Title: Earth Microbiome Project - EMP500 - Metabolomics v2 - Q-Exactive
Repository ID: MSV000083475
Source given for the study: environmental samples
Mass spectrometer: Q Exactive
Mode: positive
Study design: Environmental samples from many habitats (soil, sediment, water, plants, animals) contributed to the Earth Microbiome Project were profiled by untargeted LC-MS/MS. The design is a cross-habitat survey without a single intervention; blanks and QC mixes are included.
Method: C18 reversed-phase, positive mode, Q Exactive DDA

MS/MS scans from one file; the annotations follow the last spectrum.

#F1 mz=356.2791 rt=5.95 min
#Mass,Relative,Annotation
57.0703,15,C4H9+
60.0448,14,C2H6NO+
67.0546,19,C5H7+
69.0702,13,C5H9+
81.0700,29,C6H9+
83.0857,8,C6H11+
84.0446,6,C4H6NO+
93.0698,11,C7H9+
95.0855,30,C7H11+
97.1012,8,C7H13+
102.0548,5,C4H8NO2+
107.0855,8,C8H11+
109.1012,25,C8H13+
121.1011,13,
123.1168,11,C9H15+
127.1117,15,C8H15O+
128.1432,21,C8H18N+
130.0499,15,C5H8NO3+
135.1167,12,
137.0961,8,C9H13O+
140.1068,8,C8H14NO+
148.0603,19,C5H10NO4+
153.1275,5,C10H17O+
154.1226,58,C9H16NO+
169.1222,27,C10H17O2+
172.1331,49,C9H18NO2+
183.1381,9,C11H19O2+
196.1331,22,C11H18NO2+
251.2369,5,C17H31O+
261.2213,14,C18H29O+ (C2H9NO3 lost)
278.2478,15,C18H32NO+ (C2H6O3 lost)
279.2318,22,C18H31O2+ (C2H7NO2 lost)
296.2583,52,C18H34NO2+ (C2H4O2 lost)
320.2589,8,C20H34NO2+ (2 H2O lost)
338.2691,15,C20H36NO3+ (H2O lost)
356.2796,100,C20H38NO4+ (precursor)
#F2 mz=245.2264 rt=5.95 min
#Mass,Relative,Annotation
55.0547,3,C4H7+
57.0703,6,C4H9+
67.0545,13,C5H7+
69.0702,7,C5H9+
71.0858,4,C5H11+
79.0544,8,C6H7+
81.0700,19,C6H9+
83.0856,5,C6H11+
91.0543,13,C7H7+
93.0699,16,C7H9+
95.0855,21,C7H11+
97.1011,6,C7H13+
105.0699,14,C8H9+
107.0855,14,C8H11+
109.1012,11,C8H13+
119.0855,21,C9H11+
121.1011,23,
123.1167,6,C9H15+
125.0959,3,
131.0856,2,C10H11+
133.1011,31,
135.1167,13,
137.1324,4,C10H17+
145.1011,2,C11H13+
147.1167,25,C11H15+ (C7H14 lost)
149.1325,12,C11H17+ (C7H12 lost)
151.1479,3,C11H19+ (C7H10 lost)
161.1325,31,C12H17+ (C6H12 lost)
163.1480,16,C12H19+ (C6H10 lost)
175.1481,20,C13H19+ (C5H10 lost)
177.1641,3,C13H21+ (C5H8 lost)
189.1126,2,
189.1638,10,C14H21+ (C4H8 lost)
203.1795,4,C15H23+ (C3H6 lost)
217.1953,3,C16H25+ (C2H4 lost)
245.2264,100,C18H29+ (precursor)
#F3 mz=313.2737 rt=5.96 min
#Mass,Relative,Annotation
55.0547,7,C4H7+
57.0340,12,C3H5O+
57.0703,50,C4H9+
67.0546,15,C5H7+
69.0702,14,C5H9+
71.0858,39,C5H11+
79.0544,6,C6H7+
81.0700,25,C6H9+
83.0856,16,C6H11+
85.0649,3,C5H9O+
85.1012,29,C6H13+
93.0699,7,C7H9+
95.0855,32,C7H11+
97.0648,3,C6H9O+
97.1012,10,C7H13+
99.0803,6,C6H11O+
105.0698,5,C8H9+
107.0855,7,C8H11+
109.1012,19,C8H13+
113.0960,6,C7H13O+
119.0854,3,C9H11+
121.1012,7,
123.0804,7,C8H11O+
123.1167,6,C9H15+
125.0960,5,C8H13O+
133.1012,4,
135.1167,7,
141.1274,6,C9H17O+
147.1167,3,C11H15+
149.1324,3,C11H17+
151.0754,4,
161.1325,3,C12H17+
169.1223,3,C10H17O2+
277.2162,13,
295.2265,12,
313.2737,100,C19H37O3+ (precursor)
#F4 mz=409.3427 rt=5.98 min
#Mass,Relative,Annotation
81.0700,2,
84.0809,100,C5H10N+
95.0856,2,
129.0656,2,
129.1022,3,
130.0499,4,C5H8NO3+
130.0863,12,C6H12NO2+
147.0763,2,
147.1127,6,C6H15N2O2+
346.3104,6,C23H40NO+ (CH5NO2 lost)
409.3445,15,C24H45N2O3+ (precursor)
#F5 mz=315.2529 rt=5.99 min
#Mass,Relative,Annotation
55.0547,7,C4H7+
57.0704,19,C4H9+
67.0546,20,C5H7+
69.0702,10,C5H9+
71.0858,20,C5H11+
79.0544,10,C6H7+
81.0700,47,C6H9+
83.0857,9,C6H11+
85.0649,6,C5H9O+
85.1013,7,C6H13+
93.0699,12,C7H9+
95.0855,27,C7H11+
97.0648,100,C6H9O+
97.1012,10,C7H13+
105.0699,6,C8H9+
107.0855,12,C8H11+
109.0648,69,C7H9O+
109.1012,17,C8H13+
119.0857,7,C9H11+
121.1010,18,
123.0804,10,C8H11O+
123.1167,8,C9H15+
125.0964,7,C8H13O+
131.0855,8,C10H11+
133.1013,8,
135.1167,10,
137.0962,7,C9H13O+
137.1324,6,C10H17+
141.1272,10,C9H17O+
145.1012,10,C11H13+
155.1429,9,C10H19O+
159.1167,8,C12H15+
181.1587,18,C12H21O+
261.2214,9,C18H29O+ (3 H2O lost)
279.2337,19,
297.2212,10,
#F6 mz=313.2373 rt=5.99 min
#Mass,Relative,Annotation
55.0547,14,C4H7+
57.0340,26,C3H5O+
57.0704,100,C4H9+
67.0546,32,C5H7+
69.0702,30,C5H9+
71.0858,95,C5H11+
79.0543,9,C6H7+
81.0700,47,C6H9+
83.0857,32,C6H11+
85.0649,6,C5H9O+
85.1013,56,C6H13+
93.0700,16,C7H9+
95.0855,72,C7H11+
97.0649,7,C6H9O+
97.1012,19,C7H13+
99.0804,11,C6H11O+
105.0698,10,C8H9+
107.0854,12,C8H11+
109.1012,38,C8H13+
111.0802,6,C7H11O+
113.0961,7,C7H13O+
119.0855,9,C9H11+
121.1011,13,
123.0804,16,C8H11O+
123.1167,15,C9H15+
133.1011,8,
135.1167,11,
137.1326,6,C10H17+
141.1270,10,C9H17O+
147.1168,6,C11H15+
151.0754,7,C9H11O2+
231.2109,6,C17H27+ (CH6O4 lost)
253.2166,7,C16H29O2+ (C2H4O2 lost)
257.2471,7,C16H33O2+ (C2O2 lost)
277.2160,20,C18H29O2+ (2 H2O lost)
295.2266,14,C18H31O3+ (H2O lost)
#F7 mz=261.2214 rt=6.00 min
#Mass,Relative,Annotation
55.0547,5,C4H7+
57.0704,6,C4H9+
67.0546,16,C5H7+
69.0702,8,C5H9+
71.0858,5,C5H11+
79.0544,16,C6H7+
81.0700,23,C6H9+
83.0857,5,C6H11+
91.0542,9,C7H7+
93.0699,27,C7H9+
95.0855,24,C7H11+
105.0699,11,C8H9+
107.0855,25,C8H11+
109.1012,12,C8H13+
117.0698,6,C9H9+
119.0854,9,C9H11+
121.1011,27,
123.1168,5,C9H15+
131.0855,16,C10H11+
133.1011,10,
135.1167,22,
145.1012,12,C11H13+
147.1168,15,C11H15+
149.0961,7,C10H13O+
149.1325,18,C11H17+
159.1169,13,C12H15+
161.1325,13,C12H17+
163.1118,5,C11H15O+ (C7H14 lost)
163.1481,12,C12H19+ (C6H10O lost)
173.1326,14,C13H17+ (C5H12O lost)
175.1483,5,C13H19+ (C5H10O lost)
177.1638,5,C13H21+ (C5H8O lost)
187.1483,7,C14H19+ (C4H10O lost)
201.1633,7,C15H21+ (C3H8O lost)
243.2107,43,C18H27+ (H2O lost)
261.2213,100,C18H29O+ (precursor)
#F8 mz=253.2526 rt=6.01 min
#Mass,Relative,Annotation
55.0547,11,C4H7+
57.0339,3,
57.0704,80,C4H9+
59.0496,5,C3H7O+
67.0546,28,C5H7+
69.0702,18,C5H9+
71.0494,3,
71.0858,100,C5H11+
73.0650,6,C4H9O+
79.0543,2,
81.0700,77,C6H9+
83.0857,18,C6H11+
85.0649,4,C5H9O+
85.1012,24,C6H13+
95.0855,65,C7H11+
97.1012,20,C7H13+
99.0804,2,
109.1012,34,C8H13+
111.1167,7,C8H15+
123.1167,29,C9H15+
125.1325,2,
137.1324,10,C10H17+
141.1273,40,C9H17O+
151.1477,2,
155.1430,24,C10H19O+ (C7H14 lost)
169.1588,3,
235.2421,8,C17H31+ (H2O lost)
253.2521,28,C17H33O+ (precursor)
#F9 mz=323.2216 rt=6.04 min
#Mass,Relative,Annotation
55.0183,11,C3H3O+
55.0547,14,C4H7+
57.0703,11,C4H9+
67.0546,25,C5H7+
69.0702,13,C5H9+
71.0858,29,C5H11+
79.0544,16,C6H7+
81.0700,33,C6H9+
83.0856,16,C6H11+
85.0649,12,C5H9O+
91.0541,13,C7H7+
93.0699,27,C7H9+
95.0855,33,C7H11+
99.0804,24,C6H11O+
105.0699,12,C8H9+
107.0855,19,C8H11+
109.1011,23,C8H13+
111.0440,14,C6H7O2+
111.0804,23,C7H11O+
119.0855,19,C9H11+
121.1012,18,
125.0960,12,C8H13O+
133.1012,15,
135.1167,12,
137.0961,21,C9H13O+
147.1168,16,C11H15+
165.0909,14,C10H13O2+
175.1116,11,C12H15O+
179.1067,19,C11H15O2+
193.1223,17,C12H17O2+
245.1899,25,C17H25O+ (C2H6O3 lost)
263.2006,14,C17H27O2+ (C2H4O2 lost)
273.1845,27,C18H25O2+ (CH6O2 lost)
291.1953,100,C18H27O3+ (CH4O lost)
305.2472,18,
323.2201,42,C19H31O4+ (precursor)
#F10 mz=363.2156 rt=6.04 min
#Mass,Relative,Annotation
55.0547,2,C4H7+
57.0703,2,C4H9+
67.0547,3,C5H7+
69.0702,5,C5H9+
71.0859,2,C5H11+
81.0700,6,C6H9+
83.0856,3,C6H11+
93.0700,3,C7H9+
95.0857,6,C7H11+
97.1013,2,C7H13+
99.0804,2,C6H11O+
105.0700,3,C8H9+
107.0856,5,C8H11+
109.1011,5,C8H13+
119.0853,2,C9H11+
121.1013,3,
123.1168,2,C9H15+
125.0960,2,C8H13O+
131.0856,2,C10H11+
133.1010,3,
135.1173,3,
145.1012,2,C11H13+
147.1170,4,C11H15+
151.1113,2,C10H15O+
159.1169,2,C12H15+
161.1329,2,C12H17+
175.1481,2,C13H19+
179.0887,2,
193.1224,2,C12H17O2+
209.1158,2,
217.1048,2,C8H18NaO5+
235.1305,23,C12H20NaO3+
237.1097,32,C11H18NaO4+
331.1714,4,
345.2288,4,
363.2140,100,C19H32NaO5+ (precursor)
#F11 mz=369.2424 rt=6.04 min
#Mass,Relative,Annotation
81.0700,8,C6H9+
93.0698,6,C7H9+
95.0855,11,C7H11+
101.0598,3,
105.0697,4,
107.0855,8,C8H11+
109.1012,4,C8H13+
119.0855,9,C9H11+
121.0648,38,C8H9O+
121.1011,9,
133.1011,5,
135.0804,5,C9H11O+
135.1168,10,
145.0649,3,
145.1012,4,C11H13+
147.0804,100,C10H11O+
147.1165,4,
149.1324,4,C11H17+
159.0805,14,C11H11O+
161.0961,8,C11H13O+
163.1118,3,
171.0804,13,C12H11O+
173.0960,35,C12H13O+
175.1117,4,
175.1483,3,
177.1271,4,
181.1221,3,
187.1117,7,C13H15O+
195.1377,4,C12H19O2+
199.1474,3,
213.1274,3,
217.1581,3,
227.1438,3,
235.1691,8,C15H23O2+
333.2204,3,
369.2420,34,C24H33O3+ (precursor)
#F12 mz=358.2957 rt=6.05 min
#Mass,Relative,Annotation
55.0547,7,C4H7+
57.0704,9,C4H9+
60.0448,89,C2H6NO+
67.0546,14,C5H7+
69.0702,13,C5H9+
71.0859,6,C5H11+
79.0545,7,C6H7+
81.0700,22,C6H9+
83.0856,11,C6H11+
84.0446,7,C4H6NO+
86.0603,6,C4H8NO+
88.0394,6,C3H6NO2+
91.0542,8,C7H7+
93.0699,14,C7H9+
94.0652,7,C6H8N+
95.0855,24,C7H11+
97.1012,9,C7H13+
102.0550,22,C4H8NO2+
105.0700,7,C8H9+
107.0854,10,C8H11+
109.1012,12,C8H13+
114.0550,13,C5H8NO2+
119.0855,12,C9H11+
121.1011,12,
123.1167,6,C9H15+
133.1011,11,
135.1167,7,
147.1169,8,C11H15+
245.2259,9,C18H29+
262.2530,60,C18H32N+ (C2H8O4 lost)
263.2367,13,C18H31O+ (C2H9NO3 lost)
280.2635,46,C18H34NO+ (C2H6O3 lost)
298.2737,11,C18H36NO2+ (C2H4O2 lost)
310.2740,47,C19H36NO2+ (CH4O2 lost)
322.2743,25,C20H36NO2+ (2 H2O lost)
340.2845,100,C20H38NO3+ (H2O lost)
#F13 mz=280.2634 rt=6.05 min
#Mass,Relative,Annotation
55.0547,18,C4H7+
57.0703,24,C4H9+
67.0546,70,C5H7+
68.0579,15,
69.0702,35,C5H9+
71.0858,12,C5H11+
79.0543,10,C6H7+
81.0700,100,C6H9+
82.0733,25,
83.0856,33,C6H11+
93.0699,17,C7H9+
95.0855,94,C7H11+
96.0888,28,
97.1012,23,C7H13+
100.0757,9,C5H10NO+
105.0698,9,C8H9+
107.0855,16,C8H11+
109.1012,49,C8H13+
110.1045,15,
114.0913,9,C6H12NO+
119.0855,14,C9H11+
121.1011,22,
123.1167,27,C9H15+
124.1201,10,
133.1011,18,
135.1168,17,
137.1324,13,C10H17+
147.1168,15,C11H15+
149.1324,13,C11H17+
151.1481,9,C11H19+
161.1324,12,
163.1481,10,C12H19+
175.1479,9,
245.2264,38,C18H29+ (H2O + NH3 lost)
263.2368,40,C18H31O+ (NH3 lost)
280.2639,38,C18H34NO+ (precursor)
#F14 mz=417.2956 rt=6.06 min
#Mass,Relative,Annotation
57.0703,3,
60.0448,19,C2H6NO+
67.0546,2,
69.0702,4,C5H9+
71.0858,3,
81.0700,3,
83.0856,5,C6H11+
88.0394,3,
95.0855,3,
97.1011,5,C7H13+
106.0498,38,C3H8NO3+
111.1167,2,
116.0341,16,C4H6NO3+
121.1011,3,
135.1167,3,
145.0607,100,C5H9N2O3+
157.0608,5,C6H9N2O3+
163.0713,6,C5H11N2O4+
187.0711,4,C7H11N2O4+
219.2110,2,
237.2212,16,C16H29O+
266.2477,9,C17H32NO+
284.2585,6,C17H34NO2+
312.2532,16,C18H34NO3+
381.2747,12,C21H37N2O4+ (2 H2O lost)
399.2847,17,C21H39N2O5+ (H2O lost)
#F15 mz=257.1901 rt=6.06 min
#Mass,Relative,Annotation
55.0547,3,
67.0546,8,C5H7+
69.0702,2,
71.0858,4,
81.0700,4,C6H9+
91.0542,3,
95.0854,6,C7H11+
105.0698,4,
109.1012,5,C8H13+
117.0698,3,
129.0699,3,
131.0855,100,C10H11+
141.0698,2,
143.0855,17,C11H11+
145.1011,50,C11H13+
155.0855,5,C12H11+
157.1011,15,C12H13+
159.1167,6,C12H15+ (C6H10O lost)
169.1011,7,C13H13+ (C5H12O lost)
171.1167,14,C13H15+ (C5H10O lost)
173.1326,3,
183.1167,10,C14H15+ (C4H10O lost)
187.1115,6,C13H15O+ (C5H10 lost)
189.1272,4,
197.1324,7,C15H17+ (C3H8O lost)
201.1272,3,
229.1953,3,
239.1794,10,C18H23+ (H2O lost)
257.1899,54,C18H25O+ (precursor)
#F16 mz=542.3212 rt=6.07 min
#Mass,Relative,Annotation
81.0701,2,
86.0965,17,C5H12N+
95.0856,2,
104.1070,100,C5H14NO+
146.9817,16,C2H5NaO4P+
337.2732,3,
483.2481,33,C23H41NaO7P+ (C3H9N lost)
542.3206,5,C26H50NNaO7P+ (precursor)
#F17 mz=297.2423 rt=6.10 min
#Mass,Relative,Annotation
55.0547,20,C4H7+
57.0703,42,C4H9+
67.0546,59,C5H7+
69.0702,44,C5H9+
71.0858,36,C5H11+
79.0543,27,C6H7+
81.0700,100,C6H9+
83.0856,30,C6H11+
85.0648,11,C5H9O+
85.1012,15,C6H13+
93.0698,47,C7H9+
95.0854,99,C7H11+
97.0648,13,C6H9O+
97.1011,30,C7H13+
107.0854,38,C8H11+
109.1011,53,C8H13+
119.0855,11,C9H11+
121.1011,65,
123.1168,31,C9H15+
125.0962,11,C8H13O+
127.1117,10,C8H15O+
131.0855,10,C10H11+
133.1012,12,
135.1166,36,
137.1324,15,C10H17+
139.1117,19,C9H15O+
141.1272,17,C9H17O+
147.1169,11,C11H15+
149.0960,9,C10H13O+
149.1323,19,C11H17+
155.1428,11,C10H19O+
161.1325,10,C12H17+
233.2262,10,C17H29+ (CH2O2 + H2O lost)
243.2108,18,C18H27+ (3 H2O lost)
261.2211,38,C18H29O+ (2 H2O lost)
279.2318,82,C18H31O2+ (H2O lost)
#F18 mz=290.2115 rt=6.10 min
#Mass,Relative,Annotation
55.0547,6,C4H7+
67.0545,11,C5H7+
71.0858,5,C5H11+
79.0544,12,C6H7+
80.0496,3,
81.0700,5,C6H9+
93.0698,5,C7H9+
97.1011,7,C7H13+
99.0803,2,
107.0854,18,C8H11+
109.1011,5,C8H13+
117.0699,3,
125.0960,9,C8H13O+
135.0803,8,C9H11O+
138.1276,9,C9H16N+
150.1277,2,
153.0907,4,C9H13O2+
164.1069,100,C10H14NO+
176.1432,4,C12H18N+
192.1381,68,C12H18NO+ (C6H10O lost)
244.2055,3,
262.2162,9,C17H28NO+ (CO lost)
272.2007,3,
290.2112,55,C18H28NO2+ (precursor)

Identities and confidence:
F1 (356.2791): Composition C20H38NO4+; not identified further. Confidence 0.99.
F2 (245.2264): Composition C18H29+; not identified further.
F3 (313.2737): Composition C19H37O3+; not identified further. Class: Glycerolipids. Confidence 1.00.
F4 (409.3427): Ion C24H45N2O3+, likely [M+H]+ of C24H44N2O3; structure open. Class: Carboxylic acids and derivatives.
F5 (315.2529): Ion C18H35O4+, likely [M+H]+ of C18H34O4; structure open. Confidence 0.83.
F6 (313.2373): Composition C18H33O4+; not identified further.
F7 (261.2214): Composition C18H29O+; not identified further. Class: Fatty Acyls. Confidence 1.00.
F8 (253.2526): Composition C17H33O+; not identified further. Class: Fatty Acyls.
F9 (323.2216): Composition C19H31O4+; not identified further.
F10 (363.2156): Ion C19H32NaO5+, likely [M+Na]+ of C19H32O5; structure open.
F11 (369.2424): Composition C24H33O3+; not identified further. Class: Steroids and steroid derivatives.
Chance of each structure: 3-Oxochola-1,4,6-trien-24-oic acid, CC(CCC(=O)O)C1CCC2C3C=CC4=CC(=O)C=CC4(C)C3CCC12C as [M+H]+: 0.18; 7alpha-Hydroxy-3-oxochola-1,4-dien-24-oic Acid, CC(CCC(=O)O)C1CCC2C3C(O)CC4=CC(=O)C=CC4(C)C3CCC12C as [M+H-H2O]+: 0.12; something else: 0.70
F12 (358.2957): Composition C20H40NO4+; not identified further.
F13 (280.2634): Composition C18H34NO+; not identified further. Class: Fatty Acyls.
F14 (417.2956): Ion C21H41N2O6+, likely [M+H]+ of C21H40N2O6; structure open. Class: Carboxylic acids and derivatives. Confidence 0.99.
Chance of each structure for C21H40N2O6 [M+H]+: CCCCCCCCCCCCCC(O)CC(=O)NCC(=O)NC(CO)C(=O)O (in silico): 0.15; CC(C)CCCCCCCCCCC(O)CC(=O)NCC(=O)NC(CO)C(=O)O (in silico): 0.06; something else: 0.79
F15 (257.1901): Composition C18H25O+; not identified further.
F16 (542.3212): Ion C26H50NNaO7P+, likely [M+Na]+ of C26H50NO7P; structure open. Class: Glycerophospholipids.
F17 (297.2423): Composition C18H33O3+; not identified further.
F18 (290.2115): Composition C18H28NO2+; not identified further. Confidence 1.00.
